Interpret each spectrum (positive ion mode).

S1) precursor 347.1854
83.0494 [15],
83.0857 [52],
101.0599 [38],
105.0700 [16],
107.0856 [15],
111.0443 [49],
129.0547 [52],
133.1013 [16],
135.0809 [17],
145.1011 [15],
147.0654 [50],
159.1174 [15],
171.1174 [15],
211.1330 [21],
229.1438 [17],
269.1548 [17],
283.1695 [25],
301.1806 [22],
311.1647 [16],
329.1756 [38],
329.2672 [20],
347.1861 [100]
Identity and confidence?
Ion formula C20H27O5+; adduct and structure open. Retention 473 s.
Fragment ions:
83.0494 C5H7O+
83.0857 C6H11+
101.0599 C5H9O2+
105.0700 C8H9+
107.0856 C8H11+
111.0443 C6H7O2+
129.0547 C6H9O3+
133.1013 C10H13+
135.0809 C9H11O+
145.1011 C11H13+
147.0654 C6H11O4+
159.1174 C12H15+ (loss of C8H12O5)
171.1174 C13H15+ (loss of C7H12O5)
211.1330 C12H19O3+ (loss of C8H8O2)
229.1438 C12H21O4+ (loss of C8H6O)
269.1548 C18H21O2+ (loss of C2H6O3)
283.1695 C19H23O2+ (loss of CH2O2 + H2O)
301.1806 C19H25O3+ (loss of CH2O2)
311.1647 C20H23O3+ (loss of 2 H2O)
329.1756 C20H25O4+ (loss of H2O)
347.1861 C20H27O5+ precursor

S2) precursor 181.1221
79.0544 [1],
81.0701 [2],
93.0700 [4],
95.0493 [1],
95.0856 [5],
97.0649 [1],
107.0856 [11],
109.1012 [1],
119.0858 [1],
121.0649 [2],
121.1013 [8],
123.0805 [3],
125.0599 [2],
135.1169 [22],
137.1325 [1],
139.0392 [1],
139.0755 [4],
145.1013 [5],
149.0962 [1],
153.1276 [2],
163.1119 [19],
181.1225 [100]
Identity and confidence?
C11H16O2, seen as [M+H]+. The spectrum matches Dihydroactinidiolide, CC1(C)CCCC2(C)OC(=O)C=C12 (MSI level 2). Stereochemistry is not determined. Class: Organoheterocyclic compounds > Benzofurans. Retention 480 s.
Fragment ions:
79.0544 C6H7+ (loss of C5H10O2)
81.0701 C6H9+ (loss of C5H8O2)
93.0700 C7H9+ (loss of C4H8O2)
95.0856 C7H11+ (loss of C4H6O2)
97.0649 C6H9O+ (loss of C5H8O)
107.0856 C8H11+ (loss of C3H6O2)
109.1012 C8H13+ (loss of C3H4O2)
119.0858 C9H11+ (loss of C2H6O2)
121.0649 C8H9O+ (loss of C3H8O)
121.1013 C9H13+ (loss of C2H4O2)
123.0805 C8H11O+ (loss of C3H6O)
125.0599 C7H9O2+ (loss of C4H8)
135.1169 C10H15+ (loss of CH2O2)
137.1325 C10H17+ (loss of CO2)
139.0755 C8H11O2+ (loss of C3H6)
145.1013 C11H13+ (loss of 2 H2O)
153.1276 C10H17O+ (loss of CO)
163.1119 C11H15O+ (loss of H2O)
181.1225 C11H17O2+ precursor

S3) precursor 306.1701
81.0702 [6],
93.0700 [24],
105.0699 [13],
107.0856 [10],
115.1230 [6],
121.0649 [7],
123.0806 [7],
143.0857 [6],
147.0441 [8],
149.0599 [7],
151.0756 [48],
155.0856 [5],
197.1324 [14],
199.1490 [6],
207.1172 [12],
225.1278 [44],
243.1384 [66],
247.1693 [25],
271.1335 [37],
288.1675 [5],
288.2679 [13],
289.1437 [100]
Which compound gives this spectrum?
Ion C17H24NO4+, likely [M+NH4]+ of C17H20O4; structure open. Retention 474 s.
Fragment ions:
81.0702 C6H9+
93.0700 C7H9+
105.0699 C8H9+
107.0856 C8H11+ (loss of C9H13NO4)
121.0649 C8H9O+ (loss of C9H15NO3)
123.0806 C8H11O+ (loss of C9H13NO3)
143.0857 C11H11+ (loss of C6H13NO4)
147.0441 C9H7O2+ (loss of C8H17NO2)
149.0599 C9H9O2+ (loss of C8H15NO2)
151.0756 C9H11O2+ (loss of C8H13NO2)
155.0856 C12H11+ (loss of C5H13NO4)
197.1324 C15H17+ (loss of C2H7NO4)
199.1490 C15H19+ (loss of C2H5NO4)
207.1172 C16H15+ (loss of CH9NO4)
225.1278 C16H17O+ (loss of CH7NO3)
243.1384 C16H19O2+ (loss of CH5NO2)
247.1693 C16H23O2+ (loss of CHNO2)
271.1335 C17H19O3+ (loss of H2O + NH3)
289.1437 C17H21O4+ (loss of NH3)

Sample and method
Source given for the study: environmental samples
Mass spectrometer: Q Exactive
Study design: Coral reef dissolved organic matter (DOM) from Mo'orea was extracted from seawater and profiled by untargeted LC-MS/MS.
Material: seawater DOM (PPL extract)
Setting: coral reef, Mo'orea
Method: Q Exactive LC-MS/MS, PPL extract
Data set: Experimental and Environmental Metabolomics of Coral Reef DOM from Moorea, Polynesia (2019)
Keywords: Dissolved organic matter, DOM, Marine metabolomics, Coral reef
